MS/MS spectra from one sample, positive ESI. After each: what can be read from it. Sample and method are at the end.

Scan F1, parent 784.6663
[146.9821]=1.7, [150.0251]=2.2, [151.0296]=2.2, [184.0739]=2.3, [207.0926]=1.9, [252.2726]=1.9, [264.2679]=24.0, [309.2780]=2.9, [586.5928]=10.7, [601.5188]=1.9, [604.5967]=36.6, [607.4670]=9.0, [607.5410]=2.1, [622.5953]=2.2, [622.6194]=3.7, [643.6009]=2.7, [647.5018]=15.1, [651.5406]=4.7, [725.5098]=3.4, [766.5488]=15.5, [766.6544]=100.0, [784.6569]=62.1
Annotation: C46H89NO8, [M+H]+: HexCer 18:1;O2/22:0 or an isomer (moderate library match). Compound class: hexosylceramide. Observed at 471 s.
Fragment ions: 766.6544 C46H88NO7+ loss of H2O; 643.6009 C43H79O3+; 604.5967 C44H76+•; 264.2679 C18H34N+

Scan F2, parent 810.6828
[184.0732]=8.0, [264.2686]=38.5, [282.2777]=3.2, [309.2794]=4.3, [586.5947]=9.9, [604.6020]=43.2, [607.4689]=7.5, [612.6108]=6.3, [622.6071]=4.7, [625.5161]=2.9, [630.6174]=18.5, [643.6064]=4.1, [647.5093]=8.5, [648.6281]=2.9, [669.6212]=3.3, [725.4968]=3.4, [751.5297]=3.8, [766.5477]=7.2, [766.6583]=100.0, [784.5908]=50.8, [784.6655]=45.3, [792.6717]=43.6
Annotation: HexCer 18:1;O2/24:1, C48H91NO8, [M+H]+; hexosylceramide by its class-specific fragments. Observed at 471 s.
Fragment ions: 792.6717 C48H90NO7+ loss of H2O; 784.6655 C46H90NO8+ loss of C2H2; 766.6583 C46H88NO7+ loss of C2H4O; 630.6174 C42H80NO2+; 612.6108 C42H78NO+; 604.6020 C40H78NO2+; 586.5947 C40H76NO+; 309.2794 C20H37O2+; 264.2686 C18H34N+

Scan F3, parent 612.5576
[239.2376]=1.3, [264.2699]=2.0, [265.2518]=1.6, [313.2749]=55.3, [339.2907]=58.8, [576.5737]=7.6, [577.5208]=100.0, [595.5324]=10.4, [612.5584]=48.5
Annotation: Fragments are those of a diacylglycerol. Mass fits DG 16:0_18:1, C37H70O5, as [M+NH4]+. Observed at 476 s.
Fragment ions: 612.5584 C37H74NO5+ (precursor); 595.5324 C37H71O5+ loss of NH3; 577.5208 C37H69O4+ loss of H2O + NH3; 339.2907 C21H39O3+; 313.2749 C19H37O3+

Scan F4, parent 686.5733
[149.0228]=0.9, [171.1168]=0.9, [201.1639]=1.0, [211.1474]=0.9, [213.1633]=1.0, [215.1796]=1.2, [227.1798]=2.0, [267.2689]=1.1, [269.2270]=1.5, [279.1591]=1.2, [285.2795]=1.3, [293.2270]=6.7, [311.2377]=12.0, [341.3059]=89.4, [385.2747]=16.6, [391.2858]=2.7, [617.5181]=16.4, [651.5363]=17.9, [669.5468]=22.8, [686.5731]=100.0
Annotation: Lipid: DG 18:0_22:6 (C43H72O5, [M+NH4]+). Double-bond positions are not determined. Observed at 477 s.
Fragment ions: 686.5731 C43H76NO5+ (precursor); 669.5468 C43H73O5+ loss of NH3; 651.5363 C43H71O4+ loss of H2O + NH3; 385.2747 C25H37O3+; 341.3059 C21H41O3+; 311.2377 C22H31O+; 293.2270 C22H29+

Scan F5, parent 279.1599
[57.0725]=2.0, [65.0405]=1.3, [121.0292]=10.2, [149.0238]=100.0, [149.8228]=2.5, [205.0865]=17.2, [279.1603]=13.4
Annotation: Likely formula C16H22O4 ([M+H]+, ion C16H23O4+). Likely class: Benzene and substituted derivatives. Observed at 483 s.
Fragment ions: 279.1603 C16H23O4+ (precursor); 205.0865 C12H13O3+ loss of C4H10O; 149.0238 C8H5O3+; 121.0292 C7H5O2+
Structure candidates for C16H22O4 [M+H]+, most likely first: Octyl hydrogen phthalate, CCCCCCCCOC(=O)c1ccccc1C(=O)O: 0.48; Dibutyl phthalate, CCCCOC(=O)c1ccccc1C(=O)OCCCC: 0.09; Butyl isobutyl phthalate, CCCCOC(=O)c1ccccc1C(=O)OCC(C)C: 0.03; other: 0.40

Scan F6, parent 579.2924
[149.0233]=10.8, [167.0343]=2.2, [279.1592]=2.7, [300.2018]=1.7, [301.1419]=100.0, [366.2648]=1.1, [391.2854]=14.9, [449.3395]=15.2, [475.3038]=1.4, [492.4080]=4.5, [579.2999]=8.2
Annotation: Ion formula C32H44NaO8+; adduct and structure open. Likely class: Benzene and substituted derivatives. Observed at 484 s.
Fragment ions: 579.2999 C32H44NaO8+ (precursor); 391.2854 C24H39O4+; 149.0233 C8H5O3+

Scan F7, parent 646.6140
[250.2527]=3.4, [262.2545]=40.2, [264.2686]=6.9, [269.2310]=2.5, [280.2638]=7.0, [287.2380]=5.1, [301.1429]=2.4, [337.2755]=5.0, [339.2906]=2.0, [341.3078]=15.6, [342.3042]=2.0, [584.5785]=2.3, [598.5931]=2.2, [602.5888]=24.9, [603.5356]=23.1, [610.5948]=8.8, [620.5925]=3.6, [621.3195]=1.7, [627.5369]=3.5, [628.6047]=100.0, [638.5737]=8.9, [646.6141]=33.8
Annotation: Likely formula C42H79NO3 ([M+H]+, ion C42H80NO3+). Likely class: Sphingolipids. Observed at 485 s.
Fragment ions: 646.6141 C42H80NO3+ (precursor); 628.6047 C42H78NO2+ loss of H2O; 610.5948 C42H76NO+ loss of 2 H2O; 602.5888 C40H76NO2+ loss of C2H4O; 337.2755 C21H37O3+; 287.2380 C20H31O+; 280.2638 C18H34NO+; 264.2686 C18H34N+; 262.2545 C18H32N+

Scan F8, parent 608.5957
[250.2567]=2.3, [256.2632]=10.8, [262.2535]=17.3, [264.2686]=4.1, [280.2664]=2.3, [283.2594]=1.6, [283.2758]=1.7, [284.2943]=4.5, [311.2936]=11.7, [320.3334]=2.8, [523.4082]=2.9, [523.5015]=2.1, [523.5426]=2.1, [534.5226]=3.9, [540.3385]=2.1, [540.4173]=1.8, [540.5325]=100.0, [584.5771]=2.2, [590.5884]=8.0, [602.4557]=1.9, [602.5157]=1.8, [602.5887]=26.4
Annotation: Formula C39H77NO3 ([M+H]+), rings plus double bonds: 2. No structure assigned. Observed at 486 s.
Fragment ions: 590.5884 C39H76NO2+ loss of H2O; 540.5325 C34H70NO3+ loss of C5H8; 311.2936 C20H39O2+; 284.2943 C18H38NO+; 264.2686 C18H34N+; 262.2535 C18H32N+; 256.2632 C16H34NO+

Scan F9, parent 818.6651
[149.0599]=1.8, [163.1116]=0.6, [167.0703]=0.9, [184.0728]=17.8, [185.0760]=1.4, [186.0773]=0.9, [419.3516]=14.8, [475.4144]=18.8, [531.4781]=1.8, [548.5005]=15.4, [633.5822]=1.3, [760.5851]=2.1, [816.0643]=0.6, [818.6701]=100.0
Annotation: Level 3: PC 38:0 | C46H92NO8P | [M+H]+. Only the total of carbons and double bonds is known. Observed at 489 s.
Fragment ions: 818.6701 C46H93NO8P+ (precursor); 760.5851 C42H83NO8P+ loss of C4H10; 633.5822 C41H77O4+; 548.5005 C35H66NO3+; 419.3516 C27H47O3+; 184.0728 C5H15NO4P+; 167.0703 C9H11O3+; 149.0599 C9H9O2+

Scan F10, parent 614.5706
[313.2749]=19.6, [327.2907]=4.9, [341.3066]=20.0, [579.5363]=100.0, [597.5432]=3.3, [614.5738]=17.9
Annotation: Lipid: DG 16:0_18:0 (C37H72O5, [M+NH4]+). Observed at 503 s.
Fragment ions: 614.5738 C37H76NO5+ (precursor); 579.5363 C37H71O4+ loss of H2O + NH3; 341.3066 C21H41O3+; 327.2907 C20H39O3+; 313.2749 C19H37O3+

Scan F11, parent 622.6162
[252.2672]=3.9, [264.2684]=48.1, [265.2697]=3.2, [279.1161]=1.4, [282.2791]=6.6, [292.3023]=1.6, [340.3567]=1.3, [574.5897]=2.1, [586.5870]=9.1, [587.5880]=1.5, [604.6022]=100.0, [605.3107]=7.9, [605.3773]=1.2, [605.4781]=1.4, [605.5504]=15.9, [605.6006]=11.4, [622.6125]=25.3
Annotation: Head-group and chain ions give ceramide: Cer 18:1;O2/22:0, C40H79NO3, [M+H]+. Observed at 506 s.
Fragment ions: 622.6125 C40H80NO3+ (precursor); 604.6022 C40H78NO2+ loss of H2O; 282.2791 C18H36NO+; 264.2684 C18H34N+

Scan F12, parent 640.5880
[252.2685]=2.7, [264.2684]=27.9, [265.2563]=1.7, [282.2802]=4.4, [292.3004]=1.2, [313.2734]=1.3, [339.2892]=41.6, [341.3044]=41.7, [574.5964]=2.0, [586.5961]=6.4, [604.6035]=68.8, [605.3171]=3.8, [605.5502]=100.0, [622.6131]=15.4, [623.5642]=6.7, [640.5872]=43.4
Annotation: Ion formula C39H78NO5+; adduct and structure open. Likely class: Glycerolipids. Observed at 506 s.
Fragment ions: 640.5872 C39H78NO5+ (precursor); 623.5642 C39H75O5+ loss of NH3; 605.5502 C39H73O4+ loss of H2O + NH3; 341.3044 C21H41O3+; 339.2892 C21H39O3+; 282.2802 C18H36NO+; 264.2684 C18H34N+

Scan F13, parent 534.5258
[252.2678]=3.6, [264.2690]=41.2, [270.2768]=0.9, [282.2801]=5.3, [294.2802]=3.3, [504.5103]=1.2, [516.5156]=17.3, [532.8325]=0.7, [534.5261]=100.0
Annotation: Ion formula C35H68NO2+; adduct and structure open. Likely class: Sphingolipids. Observed at 509 s.
Fragment ions: 534.5261 C35H68NO2+ (precursor); 516.5156 C35H66NO+ loss of H2O; 294.2802 C19H36NO+; 282.2801 C18H36NO+; 264.2690 C18H34N+; 252.2678 C17H34N+

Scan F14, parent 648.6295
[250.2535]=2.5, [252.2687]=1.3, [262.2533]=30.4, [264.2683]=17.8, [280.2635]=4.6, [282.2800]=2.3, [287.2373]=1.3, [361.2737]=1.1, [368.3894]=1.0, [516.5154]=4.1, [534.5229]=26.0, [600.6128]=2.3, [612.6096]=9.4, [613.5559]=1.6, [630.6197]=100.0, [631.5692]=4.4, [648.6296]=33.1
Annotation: Likely formula C42H81NO3 ([M+H]+, ion C42H82NO3+). Likely class: Sphingolipids. Observed at 510 s.
Fragment ions: 648.6296 C42H82NO3+ (precursor); 630.6197 C42H80NO2+ loss of H2O; 612.6096 C42H78NO+ loss of 2 H2O; 534.5229 C35H68NO2+; 516.5154 C35H66NO+; 280.2635 C18H34NO+; 264.2683 C18H34N+; 262.2533 C18H32N+

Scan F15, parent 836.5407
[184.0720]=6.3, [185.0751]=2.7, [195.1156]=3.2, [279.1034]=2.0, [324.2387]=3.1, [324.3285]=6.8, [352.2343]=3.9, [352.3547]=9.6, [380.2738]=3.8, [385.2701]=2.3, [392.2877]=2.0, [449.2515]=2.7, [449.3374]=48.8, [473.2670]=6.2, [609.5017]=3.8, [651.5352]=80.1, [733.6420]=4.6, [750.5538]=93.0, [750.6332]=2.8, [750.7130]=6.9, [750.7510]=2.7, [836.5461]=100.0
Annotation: phosphatidylserine; PS 40:6; C46H78NO10P; [M+H]+. Sum composition; the individual chains are not resolved. Observed at 517 s.
Fragment ions: 836.5461 C46H79NO10P+ (precursor); 473.2670 C24H42O7P+; 449.3374 C24H50O5P+; 352.2343 C16H34NO7+; 324.3285 C21H42NO+

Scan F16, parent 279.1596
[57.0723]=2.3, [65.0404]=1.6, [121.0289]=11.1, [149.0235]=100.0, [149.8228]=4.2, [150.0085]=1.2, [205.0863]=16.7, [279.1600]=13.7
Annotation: Likely formula C16H22O4 ([M+H]+, ion C16H23O4+). Likely class: Benzene and substituted derivatives. Observed at 529 s.
Fragment ions: 279.1600 C16H23O4+ (precursor); 205.0863 C12H13O3+ loss of C4H10O; 149.0235 C8H5O3+; 121.0289 C7H5O2+
Structure candidates for C16H22O4 [M+H]+, most likely first: Octyl hydrogen phthalate, CCCCCCCCOC(=O)c1ccccc1C(=O)O: 0.49; Dibutyl phthalate, CCCCOC(=O)c1ccccc1C(=O)OCCCC: 0.10; Diisobutyl phthalate, CC(C)COC(=O)c1ccccc1C(=O)OCC(C)C: 0.03; other: 0.38

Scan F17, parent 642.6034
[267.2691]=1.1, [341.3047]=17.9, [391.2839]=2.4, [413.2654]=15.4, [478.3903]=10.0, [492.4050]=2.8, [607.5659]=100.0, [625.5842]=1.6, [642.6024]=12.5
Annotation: Likely formula C39H76O5 ([M+NH4]+, ion C39H80NO5+). Likely class: Glycerolipids. Observed at 531 s.
Fragment ions: 642.6024 C39H80NO5+ (precursor); 607.5659 C39H75O4+ loss of H2O + NH3; 341.3047 C21H41O3+

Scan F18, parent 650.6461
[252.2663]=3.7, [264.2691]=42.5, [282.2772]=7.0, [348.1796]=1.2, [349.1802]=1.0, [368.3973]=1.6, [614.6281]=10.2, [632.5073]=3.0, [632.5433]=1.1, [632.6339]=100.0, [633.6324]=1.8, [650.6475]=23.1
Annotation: Level 3: Cer 18:1;O2/24:0 | C42H83NO3 | [M+H]+. Observed at 534 s.
Fragment ions: 650.6475 C42H84NO3+ (precursor); 632.6339 C42H82NO2+ loss of H2O; 614.6281 C42H80NO+ loss of 2 H2O; 264.2691 C18H34N+

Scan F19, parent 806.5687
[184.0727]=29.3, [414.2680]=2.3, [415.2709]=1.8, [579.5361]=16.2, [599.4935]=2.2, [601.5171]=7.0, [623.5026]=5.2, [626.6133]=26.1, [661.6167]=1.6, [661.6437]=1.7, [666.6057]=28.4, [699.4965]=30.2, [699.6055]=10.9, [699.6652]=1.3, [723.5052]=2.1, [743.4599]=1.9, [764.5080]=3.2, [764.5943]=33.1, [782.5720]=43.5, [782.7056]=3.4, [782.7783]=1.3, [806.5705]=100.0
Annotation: Level 3: PC 38:6 | C46H80NO8P | [M+H]+. Observed at 543 s.
Fragment ions: 806.5705 C46H81NO8P+ (precursor); 699.4965 C39H72O8P+; 601.5171 C39H69O4+; 579.5361 C37H71O4+; 184.0727 C5H15NO4P+

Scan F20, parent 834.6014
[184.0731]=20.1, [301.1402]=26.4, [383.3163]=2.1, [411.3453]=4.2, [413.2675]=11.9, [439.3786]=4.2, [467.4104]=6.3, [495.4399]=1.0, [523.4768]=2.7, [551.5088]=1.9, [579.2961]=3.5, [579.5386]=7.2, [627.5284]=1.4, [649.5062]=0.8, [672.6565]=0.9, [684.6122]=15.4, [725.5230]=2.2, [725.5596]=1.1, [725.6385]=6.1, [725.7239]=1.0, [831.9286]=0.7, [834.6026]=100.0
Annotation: phosphatidylcholine; PC 40:6; C48H84NO8P; [M+H]+. Observed at 546 s.
Fragment ions: 834.6026 C48H85NO8P+ (precursor); 523.4768 C36H61NO+•; 467.4104 C29H55O4+; 439.3786 C27H51O4+; 411.3453 C25H47O4+; 383.3163 C23H43O4+; 301.1402 C11H26O7P+; 184.0731 C5H15NO4P+

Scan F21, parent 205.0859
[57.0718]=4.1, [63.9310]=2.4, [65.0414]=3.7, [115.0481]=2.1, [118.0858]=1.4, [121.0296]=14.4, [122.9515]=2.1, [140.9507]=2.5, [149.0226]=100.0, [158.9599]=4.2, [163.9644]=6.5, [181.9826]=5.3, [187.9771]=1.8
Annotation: Ion formula C12H13O3+; adduct and structure open. Likely class: Benzene and substituted derivatives. Possibly formed in the source. Observed at 578 s.
Fragment ions: 149.0226 C8H5O3+ loss of C4H8; 121.0296 C7H5O2+ loss of C5H8O

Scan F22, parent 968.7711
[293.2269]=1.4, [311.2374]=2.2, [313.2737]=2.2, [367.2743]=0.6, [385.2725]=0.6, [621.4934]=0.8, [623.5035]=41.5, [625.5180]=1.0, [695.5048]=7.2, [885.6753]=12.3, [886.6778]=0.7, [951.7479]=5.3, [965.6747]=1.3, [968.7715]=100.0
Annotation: Lipid: TG 60:12 (C63H98O6, [M+NH4]+). Only the total of carbons and double bonds is known. Observed at 595 s.
Fragment ions: 968.7715 C63H102NO6+ (precursor); 951.7479 C63H99O6+ loss of NH3; 695.5048 C47H67O4+; 623.5035 C41H67O4+; 313.2737 C19H37O3+; 311.2374 C22H31O+

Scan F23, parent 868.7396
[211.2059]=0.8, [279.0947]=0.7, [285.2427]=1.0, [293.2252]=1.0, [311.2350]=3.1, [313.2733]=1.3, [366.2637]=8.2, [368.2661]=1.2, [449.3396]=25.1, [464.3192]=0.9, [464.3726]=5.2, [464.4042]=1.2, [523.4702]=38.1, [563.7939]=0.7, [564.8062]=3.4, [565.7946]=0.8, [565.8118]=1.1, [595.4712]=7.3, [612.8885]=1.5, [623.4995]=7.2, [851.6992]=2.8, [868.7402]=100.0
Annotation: Ion formula C55H98NO6+; adduct and structure open. Likely class: Glycerolipids. Observed at 600 s.
Fragment ions: 868.7402 C55H98NO6+ (precursor); 595.4712 C39H63O4+; 523.4702 C33H63O4+; 464.3726 C28H50NO4+; 449.3396 C31H45O2+; 366.2637 C21H36NO4+

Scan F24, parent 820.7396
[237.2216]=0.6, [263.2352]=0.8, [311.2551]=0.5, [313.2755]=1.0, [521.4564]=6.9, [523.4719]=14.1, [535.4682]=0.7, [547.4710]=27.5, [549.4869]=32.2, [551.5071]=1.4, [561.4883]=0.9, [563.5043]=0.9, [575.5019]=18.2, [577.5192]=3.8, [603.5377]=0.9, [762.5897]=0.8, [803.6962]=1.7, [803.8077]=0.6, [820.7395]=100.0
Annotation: [M+NH4]+ of TG 48:2, C51H94O6 (rule-based lipid annotation). Observed at 606 s.
Fragment ions: 820.7395 C51H98NO6+ (precursor); 577.5192 C37H69O4+; 575.5019 C37H67O4+; 551.5071 C35H67O4+; 549.4869 C35H65O4+; 547.4710 C35H63O4+; 523.4719 C33H63O4+; 521.4564 C33H61O4+

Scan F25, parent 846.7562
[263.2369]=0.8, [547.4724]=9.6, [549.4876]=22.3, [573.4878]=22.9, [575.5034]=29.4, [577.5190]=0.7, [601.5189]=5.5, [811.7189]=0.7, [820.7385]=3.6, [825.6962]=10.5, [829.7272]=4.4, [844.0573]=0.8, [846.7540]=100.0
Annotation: triacylglycerol; TG 50:3; C53H96O6; [M+NH4]+. Observed at 607 s.
Fragment ions: 846.7540 C53H100NO6+ (precursor); 829.7272 C53H97O6+ loss of NH3; 820.7385 C51H98NO6+ loss of C2H2; 601.5189 C39H69O4+; 575.5034 C37H67O4+; 573.4878 C37H65O4+; 549.4876 C35H65O4+; 547.4724 C35H63O4+

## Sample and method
Run type: pooled QC
Study: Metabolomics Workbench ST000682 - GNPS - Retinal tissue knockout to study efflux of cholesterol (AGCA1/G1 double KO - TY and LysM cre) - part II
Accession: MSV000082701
